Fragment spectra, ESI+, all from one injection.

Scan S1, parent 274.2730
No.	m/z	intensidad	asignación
1	42.0337	9	C2H4N+
2	43.0541	13	C3H7+
3	57.0716	12
4	70.0640	18
5	71.0855	11	C5H11+
6	88.0755	33	C4H10NO+
7	221.1844	3
8	256.2613	1
9	274.2735	100	C16H36NO2+ precursor
Assignment: The ion is C16H36NO2+. Estimated probability 1.00.
Ranked candidates: Lauryldiethanolamine, CCCCCCCCCCCCN(CCO)CCO as [M+H]+, p=0.37 | Palmitic acid, CCCCCCCCCCCCCCCC(=O)O as [M+NH4]+, p=0.12 | something else, p=0.51

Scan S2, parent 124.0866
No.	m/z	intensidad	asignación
1	42.0343	67	C2H4N+ loss of C4H6N2
2	42.0576	3
3	42.0690	2
4	43.0535	6	C3H7+ loss of C3H3N3
5	66.0326	8
6	83.0602	17	C4H7N2+ loss of C2H3N
7	96.0790	5
8	106.0639	13
9	124.0863	100	C6H10N3+ precursor
Assignment: C6H10N3+; most likely C6H9N3 as [M+H]+. No structure assigned. Estimated probability 0.96.
Ranked candidates for C6H9N3 [M+H]+: 2,4,6-trimethyl-1,3,5-triazine, Cc1nc(C)nc(C)n1, p=0.15 | Cyanomethine, Cc1cc(N)nc(C)n1, p=0.09 | 2,5-dimethylpyrimidin-4-amine, Cc1ncc(C)c(N)n1, p=0.03 | something else, p=0.73

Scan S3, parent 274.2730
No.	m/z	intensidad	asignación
1	44.0485	1
2	57.0708	21	C4H9+
3	62.0598	6	C2H8NO+
4	71.0842	4
5	106.0852	12	C4H12NO2+
6	150.0522	2
7	180.8922	2
8	256.2710	1
9	274.2727	100	C16H36NO2+ precursor
Assignment: C16H36NO2+; most likely C16H35NO2 as [M+H]+. No structure assigned. Estimated probability 0.92.
Ranked candidates: Lauryldiethanolamine, CCCCCCCCCCCCN(CCO)CCO as [M+H]+, p=0.38 | Methyl pentadecanoate, CCCCCCCCCCCCCCC(=O)OC as [M+NH4]+, p=0.08 | Dodecyl isobutyrate, CCCCCCCCCCCCOC(=O)C(C)C as [M+NH4]+, p=0.08 | something else, p=0.46

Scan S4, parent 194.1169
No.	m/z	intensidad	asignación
1	58.0656	9	C3H8N+
2	79.0531	7
3	135.0431	100	C8H7O2+ loss of C3H9N
4	149.9144	19
5	152.8994	9
Assignment: The ion is C11H16NO2+. Estimated probability 0.97.

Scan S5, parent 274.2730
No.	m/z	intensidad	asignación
1	44.0497	22	C2H6N+
2	57.0707	5	C4H9+
3	70.0647	5	C4H8N+
4	72.0458	1
5	88.0748	4	C4H10NO+
6	98.0576	2
7	144.0879	4
8	211.0978	11
9	256.2630	15	C16H34NO+ loss of H2O
10	274.2741	100	C16H36NO2+ precursor
Assignment: The ion is C16H36NO2+. Estimated probability 1.00.
Ranked candidates: Palmitic acid, CCCCCCCCCCCCCCCC(=O)O as [M+NH4]+, p=0.30 | Lauryldiethanolamine, CCCCCCCCCCCCN(CCO)CCO as [M+H]+, p=0.06 | something else, p=0.64

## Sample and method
Species: Homo sapiens
MS platform: 6545 Q-TOF LC/MS
Project: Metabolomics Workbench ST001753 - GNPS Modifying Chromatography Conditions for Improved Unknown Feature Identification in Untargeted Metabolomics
Keywords: GNPS
